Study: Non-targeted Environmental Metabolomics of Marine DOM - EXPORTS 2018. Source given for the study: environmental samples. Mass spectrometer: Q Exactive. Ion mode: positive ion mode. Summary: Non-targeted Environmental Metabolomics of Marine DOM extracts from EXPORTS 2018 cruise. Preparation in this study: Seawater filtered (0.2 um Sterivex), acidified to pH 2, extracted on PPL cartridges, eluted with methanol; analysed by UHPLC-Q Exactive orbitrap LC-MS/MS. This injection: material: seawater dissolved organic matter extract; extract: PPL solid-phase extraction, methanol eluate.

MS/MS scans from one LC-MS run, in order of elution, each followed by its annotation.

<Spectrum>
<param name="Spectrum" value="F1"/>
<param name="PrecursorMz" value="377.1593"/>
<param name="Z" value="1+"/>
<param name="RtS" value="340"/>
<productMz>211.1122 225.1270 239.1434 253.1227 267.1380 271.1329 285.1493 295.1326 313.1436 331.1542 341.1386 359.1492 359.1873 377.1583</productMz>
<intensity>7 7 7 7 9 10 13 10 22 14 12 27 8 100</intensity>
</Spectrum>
Composition C20H25O7+; not identified further. (p = 1.00).
Peak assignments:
211.1122 = C15H15O+ loss of C5H10O6
225.1270 = C16H17O+ loss of C4H8O6
239.1434 = C17H19O+ loss of C3H6O6
253.1227 = C17H17O2+ loss of C3H8O5
267.1380 = C18H19O2+ loss of C2H6O5
271.1329 = C17H19O3+ loss of C3H6O4
285.1493 = C18H21O3+ loss of C2H4O4
295.1326 = C19H19O3+ loss of CH6O4
313.1436 = C19H21O4+ loss of CH2O2 + H2O
331.1542 = C19H23O5+ loss of CH2O2
341.1386 = C20H21O5+ loss of 2 H2O
359.1492 = C20H23O6+ loss of H2O
377.1583 = precursor

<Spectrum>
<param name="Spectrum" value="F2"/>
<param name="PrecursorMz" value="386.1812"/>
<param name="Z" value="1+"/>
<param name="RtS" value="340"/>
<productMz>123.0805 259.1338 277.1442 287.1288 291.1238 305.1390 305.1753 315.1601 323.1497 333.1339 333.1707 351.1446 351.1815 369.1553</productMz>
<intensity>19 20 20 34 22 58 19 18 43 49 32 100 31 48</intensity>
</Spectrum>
Likely formula C18H24O8 ([M+NH4]+, ion C18H28NO8+). (p = 0.97).
Peak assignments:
259.1338 = C16H19O3+ loss of C2H9NO5
277.1442 = C16H21O4+ loss of C2H7NO4
287.1288 = C17H19O4+ loss of CH9NO4
291.1238 = C16H19O5+ loss of C2H9NO3
305.1390 = C17H21O5+ loss of CH7NO3
323.1497 = C17H23O6+ loss of CH5NO2
333.1339 = C18H21O6+ loss of 2 H2O + NH3
351.1446 = C18H23O7+ loss of H2O + NH3
369.1553 = C18H25O8+ loss of NH3

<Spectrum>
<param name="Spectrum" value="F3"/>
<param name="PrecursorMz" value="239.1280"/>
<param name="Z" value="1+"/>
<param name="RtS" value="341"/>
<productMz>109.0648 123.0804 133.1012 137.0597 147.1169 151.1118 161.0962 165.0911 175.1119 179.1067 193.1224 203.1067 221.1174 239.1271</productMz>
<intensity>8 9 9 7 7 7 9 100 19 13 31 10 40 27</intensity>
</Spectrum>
Level 3: related to the [M+H-H2O]+ ion of artemisinin, CC1CCC2C(C)C(=O)OC3OC4(C)CCC1C32OO4, with -C2H2 (-26.0157 Da). That gives C13H19O4+. The link is tentative.
Peak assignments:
109.0648 = C7H9O+ loss of C6H10O3
133.1012 = C10H13+ loss of C3H6O4
147.1169 = C11H15+ loss of C2H4O4
151.1118 = C10H15O+ loss of C3H4O3
161.0962 = C11H13O+ loss of C2H6O3
165.0911 = C10H13O2+ loss of C3H6O2
175.1119 = C12H15O+ loss of CH2O2 + H2O
179.1067 = C11H15O2+ loss of C2H4O2
193.1224 = C12H17O2+ loss of CH2O2
203.1067 = C13H15O2+ loss of 2 H2O
221.1174 = C13H17O3+ loss of H2O
239.1271 = precursor

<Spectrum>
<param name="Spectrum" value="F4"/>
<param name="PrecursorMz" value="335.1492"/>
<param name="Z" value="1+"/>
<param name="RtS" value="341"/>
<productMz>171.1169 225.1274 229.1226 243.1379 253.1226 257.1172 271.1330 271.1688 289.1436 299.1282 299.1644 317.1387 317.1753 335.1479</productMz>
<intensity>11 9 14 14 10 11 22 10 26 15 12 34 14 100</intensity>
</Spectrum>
Composition C18H23O6+; not identified further. (p = 1.00).
Peak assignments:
171.1169 = C13H15+ loss of C5H8O6
225.1274 = C16H17O+ loss of C2H6O5
229.1226 = C15H17O2+ loss of C3H6O4
243.1379 = C16H19O2+ loss of C2H4O4
253.1226 = C17H17O2+ loss of CH6O4
257.1172 = C16H17O3+ loss of C2H6O3
271.1330 = C17H19O3+ loss of CH2O2 + H2O
289.1436 = C17H21O4+ loss of CH2O2
299.1282 = C18H19O4+ loss of 2 H2O
317.1387 = C18H21O5+ loss of H2O
335.1479 = precursor

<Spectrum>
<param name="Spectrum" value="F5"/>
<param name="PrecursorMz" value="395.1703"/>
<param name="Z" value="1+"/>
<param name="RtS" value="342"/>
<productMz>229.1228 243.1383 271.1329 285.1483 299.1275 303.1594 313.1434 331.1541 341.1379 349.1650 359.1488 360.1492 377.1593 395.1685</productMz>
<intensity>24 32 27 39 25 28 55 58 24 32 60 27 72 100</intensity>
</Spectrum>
Composition C20H27O8+; not identified further. (p = 1.00).
Peak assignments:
229.1228 = C15H17O2+ loss of C5H10O6
243.1383 = C16H19O2+ loss of C4H8O6
271.1329 = C17H19O3+ loss of C3H8O5
285.1483 = C18H21O3+ loss of C2H6O5
299.1275 = C18H19O4+ loss of C2H8O4
303.1594 = C18H23O4+ loss of C2H4O4
313.1434 = C19H21O4+ loss of CH6O4
331.1541 = C19H23O5+ loss of CH2O2 + H2O
341.1379 = C20H21O5+ loss of 3 H2O
349.1650 = C19H25O6+ loss of CH2O2
359.1488 = C20H23O6+ loss of 2 H2O
377.1593 = C20H25O7+ loss of H2O
395.1685 = precursor

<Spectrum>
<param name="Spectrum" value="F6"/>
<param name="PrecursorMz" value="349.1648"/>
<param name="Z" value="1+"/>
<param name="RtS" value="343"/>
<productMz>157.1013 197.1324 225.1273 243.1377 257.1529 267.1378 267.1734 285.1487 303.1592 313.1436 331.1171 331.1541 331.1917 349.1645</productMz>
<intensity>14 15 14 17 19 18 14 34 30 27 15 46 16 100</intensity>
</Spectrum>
Composition C19H25O6+; not identified further. (p = 1.00).
Peak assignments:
157.1013 = C12H13+ loss of C7H12O6
197.1324 = C15H17+ loss of C4H8O6
225.1273 = C16H17O+ loss of C3H8O5
243.1377 = C16H19O2+ loss of C3H6O4
257.1529 = C17H21O2+ loss of C2H4O4
267.1378 = C18H19O2+ loss of CH6O4
285.1487 = C18H21O3+ loss of CH2O2 + H2O
303.1592 = C18H23O4+ loss of CH2O2
313.1436 = C19H21O4+ loss of 2 H2O
331.1541 = C19H23O5+ loss of H2O
349.1645 = precursor

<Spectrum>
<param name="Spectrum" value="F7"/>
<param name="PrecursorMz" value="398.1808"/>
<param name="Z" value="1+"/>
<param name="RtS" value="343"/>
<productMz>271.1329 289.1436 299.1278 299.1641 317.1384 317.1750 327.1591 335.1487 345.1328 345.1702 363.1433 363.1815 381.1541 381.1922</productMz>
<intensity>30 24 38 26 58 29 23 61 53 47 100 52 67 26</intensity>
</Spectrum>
Likely formula C19H24O8 ([M+NH4]+, ion C19H28NO8+). (p = 0.97).
Peak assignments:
271.1329 = C17H19O3+ loss of C2H9NO5
289.1436 = C17H21O4+ loss of C2H7NO4
299.1278 = C18H19O4+ loss of CH9NO4
317.1384 = C18H21O5+ loss of CH7NO3
335.1487 = C18H23O6+ loss of CH5NO2
345.1328 = C19H21O6+ loss of 2 H2O + NH3
363.1433 = C19H23O7+ loss of H2O + NH3
381.1541 = C19H25O8+ loss of NH3

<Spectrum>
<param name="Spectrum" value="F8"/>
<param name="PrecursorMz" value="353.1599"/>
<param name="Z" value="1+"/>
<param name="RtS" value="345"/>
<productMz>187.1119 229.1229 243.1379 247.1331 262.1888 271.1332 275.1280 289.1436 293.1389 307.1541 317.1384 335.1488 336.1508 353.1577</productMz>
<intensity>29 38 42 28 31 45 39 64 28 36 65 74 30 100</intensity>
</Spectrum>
Composition C18H25O7+; not identified further. (p = 1.00).
Peak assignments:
187.1119 = C13H15O+ loss of C5H10O6
229.1229 = C15H17O2+ loss of C3H8O5
243.1379 = C16H19O2+ loss of C2H6O5
247.1331 = C15H19O3+ loss of C3H6O4
271.1332 = C17H19O3+ loss of CH6O4
275.1280 = C16H19O4+ loss of C2H6O3
289.1436 = C17H21O4+ loss of CH2O2 + H2O
293.1389 = C16H21O5+ loss of C2H4O2
307.1541 = C17H23O5+ loss of CH2O2
317.1384 = C18H21O5+ loss of 2 H2O
335.1488 = C18H23O6+ loss of H2O
353.1577 = precursor

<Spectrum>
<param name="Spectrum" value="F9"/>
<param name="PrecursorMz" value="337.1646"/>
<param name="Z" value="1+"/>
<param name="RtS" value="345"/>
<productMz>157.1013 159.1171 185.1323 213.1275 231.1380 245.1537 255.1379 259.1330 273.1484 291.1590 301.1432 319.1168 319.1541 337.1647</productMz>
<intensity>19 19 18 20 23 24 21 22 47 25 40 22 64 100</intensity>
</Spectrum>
Likely formula C18H24O6 ([M+H]+, ion C18H25O6+). (p = 0.95).
Peak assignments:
157.1013 = C12H13+ loss of C6H12O6
159.1171 = C12H15+ loss of C6H10O6
185.1323 = C14H17+ loss of C4H8O6
213.1275 = C15H17O+ loss of C3H8O5
231.1380 = C15H19O2+ loss of C3H6O4
245.1537 = C16H21O2+ loss of C2H4O4
255.1379 = C17H19O2+ loss of CH6O4
259.1330 = C16H19O3+ loss of C2H6O3
273.1484 = C17H21O3+ loss of CH2O2 + H2O
291.1590 = C17H23O4+ loss of CH2O2
301.1432 = C18H21O4+ loss of 2 H2O
319.1541 = C18H23O5+ loss of H2O
337.1647 = precursor

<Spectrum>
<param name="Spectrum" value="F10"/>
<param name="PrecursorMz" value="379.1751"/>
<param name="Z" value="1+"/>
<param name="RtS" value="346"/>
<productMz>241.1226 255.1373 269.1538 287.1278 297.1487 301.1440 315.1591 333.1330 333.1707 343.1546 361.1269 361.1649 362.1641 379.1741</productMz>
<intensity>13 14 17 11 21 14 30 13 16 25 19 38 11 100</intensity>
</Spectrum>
Likely formula C20H26O7 ([M+H]+, ion C20H27O7+). (p = 0.93).
Peak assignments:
241.1226 = C16H17O2+ loss of C4H10O5
255.1373 = C17H19O2+ loss of C3H8O5
269.1538 = C18H21O2+ loss of C2H6O5
287.1278 = C17H19O4+ loss of C3H8O3
297.1487 = C19H21O3+ loss of CH6O4
301.1440 = C18H21O4+ loss of C2H6O3
315.1591 = C19H23O4+ loss of CH2O2 + H2O
333.1330 = C18H21O6+ loss of C2H6O
333.1707 = C19H25O5+ loss of CH2O2
343.1546 = C20H23O5+ loss of 2 H2O
361.1649 = C20H25O6+ loss of H2O
379.1741 = precursor

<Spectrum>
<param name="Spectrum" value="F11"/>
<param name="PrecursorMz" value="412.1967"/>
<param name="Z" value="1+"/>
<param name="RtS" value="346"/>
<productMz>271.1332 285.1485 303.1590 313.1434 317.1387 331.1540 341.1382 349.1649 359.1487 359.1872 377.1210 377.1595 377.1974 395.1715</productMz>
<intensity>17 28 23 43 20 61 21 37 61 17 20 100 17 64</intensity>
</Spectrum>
Likely formula C20H26O8 ([M+NH4]+, ion C20H30NO8+). (p = 0.98).
Peak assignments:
271.1332 = C17H19O3+ loss of C3H11NO5
285.1485 = C18H21O3+ loss of C2H9NO5
303.1590 = C18H23O4+ loss of C2H7NO4
313.1434 = C19H21O4+ loss of CH9NO4
317.1387 = C18H21O5+ loss of C2H9NO3
331.1540 = C19H23O5+ loss of CH7NO3
341.1382 = C20H21O5+ loss of H9NO3
349.1649 = C19H25O6+ loss of CH5NO2
359.1487 = C20H23O6+ loss of 2 H2O + NH3
377.1595 = C20H25O7+ loss of H2O + NH3
395.1715 = C20H27O8+ loss of NH3

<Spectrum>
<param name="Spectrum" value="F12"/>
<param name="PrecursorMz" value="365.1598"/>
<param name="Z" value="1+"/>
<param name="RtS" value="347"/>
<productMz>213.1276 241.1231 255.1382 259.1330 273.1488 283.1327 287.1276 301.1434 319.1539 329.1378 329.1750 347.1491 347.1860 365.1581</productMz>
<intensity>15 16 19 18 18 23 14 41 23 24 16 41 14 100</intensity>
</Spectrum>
Likely formula C19H24O7 ([M+H]+, ion C19H25O7+). (p = 0.89).
Peak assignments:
213.1276 = C15H17O+ loss of C4H8O6
241.1231 = C16H17O2+ loss of C3H8O5
255.1382 = C17H19O2+ loss of C2H6O5
259.1330 = C16H19O3+ loss of C3H6O4
273.1488 = C17H21O3+ loss of C2H4O4
283.1327 = C18H19O3+ loss of CH6O4
287.1276 = C17H19O4+ loss of C2H6O3
301.1434 = C18H21O4+ loss of CH2O2 + H2O
319.1539 = C18H23O5+ loss of CH2O2
329.1378 = C19H21O5+ loss of 2 H2O
347.1491 = C19H23O6+ loss of H2O
365.1581 = precursor

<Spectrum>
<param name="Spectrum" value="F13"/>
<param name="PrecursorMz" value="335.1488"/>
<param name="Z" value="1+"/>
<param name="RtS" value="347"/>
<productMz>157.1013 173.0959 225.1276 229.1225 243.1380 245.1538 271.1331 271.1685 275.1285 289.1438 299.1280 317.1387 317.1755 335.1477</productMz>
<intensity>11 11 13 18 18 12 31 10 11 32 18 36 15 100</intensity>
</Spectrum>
Composition C18H23O6+; not identified further. (p = 1.00).
Peak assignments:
157.1013 = C12H13+ loss of C6H10O6
173.0959 = C12H13O+ loss of C6H10O5
225.1276 = C16H17O+ loss of C2H6O5
229.1225 = C15H17O2+ loss of C3H6O4
243.1380 = C16H19O2+ loss of C2H4O4
245.1538 = C16H21O2+ loss of C2H2O4
271.1331 = C17H19O3+ loss of CH2O2 + H2O
275.1285 = C16H19O4+ loss of C2H4O2
289.1438 = C17H21O4+ loss of CH2O2
299.1280 = C18H19O4+ loss of 2 H2O
317.1387 = C18H21O5+ loss of H2O
335.1477 = precursor

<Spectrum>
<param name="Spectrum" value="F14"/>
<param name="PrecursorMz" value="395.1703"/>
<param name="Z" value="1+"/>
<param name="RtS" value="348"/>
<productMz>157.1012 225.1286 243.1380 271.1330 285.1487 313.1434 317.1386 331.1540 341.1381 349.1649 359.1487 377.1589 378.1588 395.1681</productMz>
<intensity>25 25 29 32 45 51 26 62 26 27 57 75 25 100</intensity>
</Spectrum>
Composition C20H27O8+; not identified further. (p = 1.00).
Peak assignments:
157.1012 = C12H13+
243.1380 = C16H19O2+ loss of C4H8O6
271.1330 = C17H19O3+ loss of C3H8O5
285.1487 = C18H21O3+ loss of C2H6O5
313.1434 = C19H21O4+ loss of CH6O4
317.1386 = C18H21O5+ loss of C2H6O3
331.1540 = C19H23O5+ loss of CH2O2 + H2O
341.1381 = C20H21O5+ loss of 3 H2O
349.1649 = C19H25O6+ loss of CH2O2
359.1487 = C20H23O6+ loss of 2 H2O
377.1589 = C20H25O7+ loss of H2O
395.1681 = precursor

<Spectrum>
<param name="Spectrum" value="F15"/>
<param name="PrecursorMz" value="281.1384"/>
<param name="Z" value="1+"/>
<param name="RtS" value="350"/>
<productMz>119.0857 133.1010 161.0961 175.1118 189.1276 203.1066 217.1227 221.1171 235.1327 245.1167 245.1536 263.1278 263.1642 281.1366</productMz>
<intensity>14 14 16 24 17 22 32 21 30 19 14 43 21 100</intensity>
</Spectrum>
Not annotated.

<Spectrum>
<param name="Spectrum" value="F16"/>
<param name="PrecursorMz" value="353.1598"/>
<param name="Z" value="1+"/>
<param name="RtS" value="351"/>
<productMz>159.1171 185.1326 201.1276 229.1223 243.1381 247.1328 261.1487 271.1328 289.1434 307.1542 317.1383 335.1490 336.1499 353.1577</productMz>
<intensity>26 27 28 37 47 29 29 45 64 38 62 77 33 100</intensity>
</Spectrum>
Composition C18H25O7+; not identified further. (p = 1.00).
Peak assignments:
159.1171 = C12H15+ loss of C6H10O7
185.1326 = C14H17+ loss of C4H8O7
201.1276 = C14H17O+ loss of C4H8O6
229.1223 = C15H17O2+ loss of C3H8O5
243.1381 = C16H19O2+ loss of C2H6O5
247.1328 = C15H19O3+ loss of C3H6O4
261.1487 = C16H21O3+ loss of C2H4O4
271.1328 = C17H19O3+ loss of CH6O4
289.1434 = C17H21O4+ loss of CH2O2 + H2O
307.1542 = C17H23O5+ loss of CH2O2
317.1383 = C18H21O5+ loss of 2 H2O
335.1490 = C18H23O6+ loss of H2O
353.1577 = precursor

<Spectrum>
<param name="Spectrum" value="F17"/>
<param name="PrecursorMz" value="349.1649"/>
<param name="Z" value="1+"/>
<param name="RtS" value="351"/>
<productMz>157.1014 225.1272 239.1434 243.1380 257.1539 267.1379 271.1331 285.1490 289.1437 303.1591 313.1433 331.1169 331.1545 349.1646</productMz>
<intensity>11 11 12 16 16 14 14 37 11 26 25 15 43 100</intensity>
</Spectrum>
Composition C19H25O6+; not identified further. (p = 1.00).
Peak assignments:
157.1014 = C12H13+ loss of C7H12O6
225.1272 = C16H17O+ loss of C3H8O5
239.1434 = C17H19O+ loss of C2H6O5
243.1380 = C16H19O2+ loss of C3H6O4
257.1539 = C17H21O2+ loss of C2H4O4
267.1379 = C18H19O2+ loss of CH6O4
271.1331 = C17H19O3+ loss of C2H6O3
285.1490 = C18H21O3+ loss of CH2O2 + H2O
289.1437 = C17H21O4+ loss of C2H4O2
303.1591 = C18H23O4+ loss of CH2O2
313.1433 = C19H21O4+ loss of 2 H2O
331.1545 = C19H23O5+ loss of H2O
349.1646 = precursor

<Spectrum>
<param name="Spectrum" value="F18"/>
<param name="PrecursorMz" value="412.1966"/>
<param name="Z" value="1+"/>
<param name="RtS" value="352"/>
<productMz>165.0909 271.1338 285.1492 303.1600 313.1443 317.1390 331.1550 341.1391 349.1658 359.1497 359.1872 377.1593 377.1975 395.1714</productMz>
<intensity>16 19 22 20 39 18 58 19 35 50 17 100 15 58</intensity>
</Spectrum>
Likely formula C20H26O8 ([M+NH4]+, ion C20H30NO8+). (p = 0.97).
Peak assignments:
165.0909 = C10H13O2+
271.1338 = C17H19O3+ loss of C3H11NO5
285.1492 = C18H21O3+ loss of C2H9NO5
303.1600 = C18H23O4+ loss of C2H7NO4
313.1443 = C19H21O4+ loss of CH9NO4
317.1390 = C18H21O5+ loss of C2H9NO3
331.1550 = C19H23O5+ loss of CH7NO3
341.1391 = C20H21O5+ loss of H9NO3
349.1658 = C19H25O6+ loss of CH5NO2
359.1497 = C20H23O6+ loss of 2 H2O + NH3
377.1593 = C20H25O7+ loss of H2O + NH3
395.1714 = C20H27O8+ loss of NH3

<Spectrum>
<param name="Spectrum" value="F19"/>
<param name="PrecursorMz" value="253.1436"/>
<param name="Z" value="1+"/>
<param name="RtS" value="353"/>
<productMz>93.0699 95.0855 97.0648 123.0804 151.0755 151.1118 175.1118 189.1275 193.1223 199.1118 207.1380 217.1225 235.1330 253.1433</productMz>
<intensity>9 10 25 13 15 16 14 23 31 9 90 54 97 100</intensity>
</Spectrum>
Likely formula C14H20O4 ([M+H]+, ion C14H21O4+). (p = 0.98).
Peak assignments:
93.0699 = C7H9+ loss of C7H12O4
95.0855 = C7H11+ loss of C7H10O4
97.0648 = C6H9O+ loss of C8H12O3
151.0755 = C9H11O2+ loss of C5H10O2
151.1118 = C10H15O+ loss of C4H6O3
175.1118 = C12H15O+ loss of C2H6O3
189.1275 = C13H17O+ loss of CH2O2 + H2O
193.1223 = C12H17O2+ loss of C2H4O2
199.1118 = C14H15O+ loss of 3 H2O
207.1380 = C13H19O2+ loss of CH2O2
217.1225 = C14H17O2+ loss of 2 H2O
235.1330 = C14H19O3+ loss of H2O
253.1433 = precursor

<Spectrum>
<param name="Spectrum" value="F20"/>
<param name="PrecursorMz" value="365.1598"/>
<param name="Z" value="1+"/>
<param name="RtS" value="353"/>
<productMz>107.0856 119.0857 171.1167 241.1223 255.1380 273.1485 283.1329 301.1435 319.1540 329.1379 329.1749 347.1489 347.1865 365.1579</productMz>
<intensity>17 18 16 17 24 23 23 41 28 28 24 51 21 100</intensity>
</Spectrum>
Composition C19H25O7+; not identified further. (p = 1.00).
Peak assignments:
107.0856 = C8H11+
119.0857 = C9H11+
171.1167 = C13H15+ loss of C6H10O7
241.1223 = C16H17O2+ loss of C3H8O5
255.1380 = C17H19O2+ loss of C2H6O5
273.1485 = C17H21O3+ loss of C2H4O4
283.1329 = C18H19O3+ loss of CH6O4
301.1435 = C18H21O4+ loss of CH2O2 + H2O
319.1540 = C18H23O5+ loss of CH2O2
329.1379 = C19H21O5+ loss of 2 H2O
347.1489 = C19H23O6+ loss of H2O
365.1579 = precursor

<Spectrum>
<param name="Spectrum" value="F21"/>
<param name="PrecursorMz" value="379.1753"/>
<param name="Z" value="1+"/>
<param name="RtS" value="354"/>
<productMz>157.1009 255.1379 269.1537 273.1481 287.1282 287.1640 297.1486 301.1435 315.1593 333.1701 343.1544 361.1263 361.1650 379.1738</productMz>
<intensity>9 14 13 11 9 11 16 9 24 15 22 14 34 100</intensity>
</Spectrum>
Composition C20H27O7+; not identified further. (p = 1.00).
Peak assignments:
157.1009 = C12H13+
255.1379 = C17H19O2+ loss of C3H8O5
269.1537 = C18H21O2+ loss of C2H6O5
273.1481 = C17H21O3+ loss of C3H6O4
287.1282 = C17H19O4+ loss of C3H8O3
287.1640 = C18H23O3+ loss of C2H4O4
297.1486 = C19H21O3+ loss of CH6O4
301.1435 = C18H21O4+ loss of C2H6O3
315.1593 = C19H23O4+ loss of CH2O2 + H2O
333.1701 = C19H25O5+ loss of CH2O2
343.1544 = C20H23O5+ loss of 2 H2O
361.1650 = C20H25O6+ loss of H2O
379.1738 = precursor

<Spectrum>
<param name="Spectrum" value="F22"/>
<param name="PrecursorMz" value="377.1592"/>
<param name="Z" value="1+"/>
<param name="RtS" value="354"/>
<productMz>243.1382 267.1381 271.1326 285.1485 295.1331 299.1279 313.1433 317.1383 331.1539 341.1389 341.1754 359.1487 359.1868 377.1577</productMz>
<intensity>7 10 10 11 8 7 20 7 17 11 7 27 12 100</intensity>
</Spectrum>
Composition C20H25O7+; not identified further. (p = 1.00).
Peak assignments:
243.1382 = C16H19O2+ loss of C4H6O5
267.1381 = C18H19O2+ loss of C2H6O5
271.1326 = C17H19O3+ loss of C3H6O4
285.1485 = C18H21O3+ loss of C2H4O4
295.1331 = C19H19O3+ loss of CH6O4
299.1279 = C18H19O4+ loss of C2H6O3
313.1433 = C19H21O4+ loss of CH2O2 + H2O
317.1383 = C18H21O5+ loss of C2H4O2
331.1539 = C19H23O5+ loss of CH2O2
341.1389 = C20H21O5+ loss of 2 H2O
359.1487 = C20H23O6+ loss of H2O
377.1577 = precursor

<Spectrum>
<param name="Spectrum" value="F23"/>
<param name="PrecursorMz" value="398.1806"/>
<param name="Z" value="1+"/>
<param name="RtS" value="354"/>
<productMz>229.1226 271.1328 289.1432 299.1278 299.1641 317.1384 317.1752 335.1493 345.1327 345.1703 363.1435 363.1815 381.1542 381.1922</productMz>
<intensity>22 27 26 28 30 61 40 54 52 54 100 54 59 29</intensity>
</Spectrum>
Likely formula C19H24O8 ([M+NH4]+, ion C19H28NO8+). (p = 0.96).
Peak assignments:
229.1226 = C15H17O2+ loss of C4H11NO6
271.1328 = C17H19O3+ loss of C2H9NO5
289.1432 = C17H21O4+ loss of C2H7NO4
299.1278 = C18H19O4+ loss of CH9NO4
317.1384 = C18H21O5+ loss of CH7NO3
335.1493 = C18H23O6+ loss of CH5NO2
345.1327 = C19H21O6+ loss of 2 H2O + NH3
363.1435 = C19H23O7+ loss of H2O + NH3
381.1542 = C19H25O8+ loss of NH3

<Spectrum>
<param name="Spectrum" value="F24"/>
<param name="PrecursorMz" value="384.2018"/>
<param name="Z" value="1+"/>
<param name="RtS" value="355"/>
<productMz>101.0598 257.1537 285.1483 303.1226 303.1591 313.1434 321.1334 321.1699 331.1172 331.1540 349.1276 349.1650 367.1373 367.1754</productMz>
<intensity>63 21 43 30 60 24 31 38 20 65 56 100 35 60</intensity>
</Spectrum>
Likely formula C19H26O7 ([M+NH4]+, ion C19H30NO7+). (p = 0.96).
Peak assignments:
101.0598 = C5H9O2+
257.1537 = C17H21O2+ loss of C2H9NO5
285.1483 = C18H21O3+ loss of CH9NO4
303.1226 = C17H19O5+ loss of C2H11NO2
303.1591 = C18H23O4+ loss of CH7NO3
313.1434 = C19H21O4+ loss of H9NO3
321.1334 = C17H21O6+ loss of C2H9NO
321.1699 = C18H25O5+ loss of CH5NO2
331.1540 = C19H23O5+ loss of 2 H2O + NH3
349.1650 = C19H25O6+ loss of H2O + NH3
367.1754 = C19H27O7+ loss of NH3

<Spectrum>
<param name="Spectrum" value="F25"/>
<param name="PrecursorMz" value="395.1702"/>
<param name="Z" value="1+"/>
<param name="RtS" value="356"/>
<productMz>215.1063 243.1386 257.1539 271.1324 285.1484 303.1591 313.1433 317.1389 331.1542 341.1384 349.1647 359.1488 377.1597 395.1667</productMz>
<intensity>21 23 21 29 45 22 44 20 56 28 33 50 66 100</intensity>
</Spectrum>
No annotation.

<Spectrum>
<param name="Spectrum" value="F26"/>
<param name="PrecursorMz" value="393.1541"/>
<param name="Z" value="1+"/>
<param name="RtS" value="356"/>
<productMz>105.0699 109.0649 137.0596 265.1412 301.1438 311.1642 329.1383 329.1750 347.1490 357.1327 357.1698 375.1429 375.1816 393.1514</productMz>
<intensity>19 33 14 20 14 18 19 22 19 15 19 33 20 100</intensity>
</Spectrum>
Unknown.

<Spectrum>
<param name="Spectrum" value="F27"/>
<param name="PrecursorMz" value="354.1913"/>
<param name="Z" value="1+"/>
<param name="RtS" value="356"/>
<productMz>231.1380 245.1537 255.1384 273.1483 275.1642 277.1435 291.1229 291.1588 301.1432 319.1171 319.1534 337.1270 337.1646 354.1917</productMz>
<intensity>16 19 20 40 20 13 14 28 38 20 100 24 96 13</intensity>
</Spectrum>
Likely formula C18H24O6 ([M+NH4]+, ion C18H28NO6+). (p = 0.99).
Peak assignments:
231.1380 = C15H19O2+ loss of C3H9NO4
245.1537 = C16H21O2+ loss of C2H7NO4
255.1384 = C17H19O2+ loss of CH9NO4
273.1483 = C17H21O3+ loss of CH7NO3
275.1642 = C17H23O3+ loss of CH5NO3
277.1435 = C16H21O4+ loss of C2H7NO2
291.1229 = C16H19O5+ loss of C2H9NO
291.1588 = C17H23O4+ loss of CH5NO2
301.1432 = C18H21O4+ loss of 2 H2O + NH3
319.1534 = C18H23O5+ loss of H2O + NH3
337.1646 = C18H25O6+ loss of NH3
354.1917 = precursor

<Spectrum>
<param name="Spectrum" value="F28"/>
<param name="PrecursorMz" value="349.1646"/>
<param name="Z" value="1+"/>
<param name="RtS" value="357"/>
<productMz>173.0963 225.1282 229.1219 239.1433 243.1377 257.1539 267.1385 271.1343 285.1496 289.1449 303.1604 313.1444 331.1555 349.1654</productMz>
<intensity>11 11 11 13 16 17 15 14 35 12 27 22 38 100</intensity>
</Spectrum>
Composition C19H25O6+; not identified further. (p = 1.00).
Peak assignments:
173.0963 = C12H13O+ loss of C7H12O5
225.1282 = C16H17O+ loss of C3H8O5
229.1219 = C15H17O2+ loss of C4H8O4
239.1433 = C17H19O+ loss of C2H6O5
243.1377 = C16H19O2+ loss of C3H6O4
257.1539 = C17H21O2+ loss of C2H4O4
267.1385 = C18H19O2+ loss of CH6O4
285.1496 = C18H21O3+ loss of CH2O2 + H2O
303.1604 = C18H23O4+ loss of CH2O2
313.1444 = C19H21O4+ loss of 2 H2O
331.1555 = C19H23O5+ loss of H2O
349.1654 = precursor

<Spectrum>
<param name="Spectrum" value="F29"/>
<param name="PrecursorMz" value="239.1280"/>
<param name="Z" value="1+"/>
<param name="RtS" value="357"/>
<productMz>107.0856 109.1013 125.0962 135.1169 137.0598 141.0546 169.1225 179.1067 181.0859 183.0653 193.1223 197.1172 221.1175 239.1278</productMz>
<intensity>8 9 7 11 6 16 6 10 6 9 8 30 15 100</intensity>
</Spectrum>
Likely formula C13H18O4 ([M+H]+, ion C13H19O4+). (p = 0.92).
Peak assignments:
107.0856 = C8H11+ loss of C5H8O4
109.1013 = C8H13+ loss of C5H6O4
125.0962 = C8H13O+ loss of C5H6O3
135.1169 = C10H15+ loss of C3H4O4
137.0598 = C8H9O2+ loss of C5H10O2
141.0546 = C7H9O3+ loss of C6H10O
169.1225 = C10H17O2+ loss of C3H2O2
179.1067 = C11H15O2+ loss of C2H4O2
181.0859 = C10H13O3+ loss of C3H6O
183.0653 = C9H11O4+ loss of C4H8
193.1223 = C12H17O2+ loss of CH2O2
197.1172 = C11H17O3+ loss of C2H2O
221.1175 = C13H17O3+ loss of H2O
239.1278 = precursor

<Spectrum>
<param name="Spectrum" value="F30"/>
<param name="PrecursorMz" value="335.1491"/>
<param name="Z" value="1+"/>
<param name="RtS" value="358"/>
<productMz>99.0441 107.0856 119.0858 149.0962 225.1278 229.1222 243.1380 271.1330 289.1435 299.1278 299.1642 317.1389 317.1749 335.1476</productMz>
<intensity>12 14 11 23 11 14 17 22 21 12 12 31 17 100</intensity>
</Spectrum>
Composition C18H23O6+; not identified further. (p = 1.00).
Peak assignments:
99.0441 = C5H7O2+
107.0856 = C8H11+
119.0858 = C9H11+
149.0962 = C10H13O+ loss of C8H10O5
225.1278 = C16H17O+ loss of C2H6O5
229.1222 = C15H17O2+ loss of C3H6O4
243.1380 = C16H19O2+ loss of C2H4O4
271.1330 = C17H19O3+ loss of CH2O2 + H2O
289.1435 = C17H21O4+ loss of CH2O2
299.1278 = C18H19O4+ loss of 2 H2O
317.1389 = C18H21O5+ loss of H2O
335.1476 = precursor
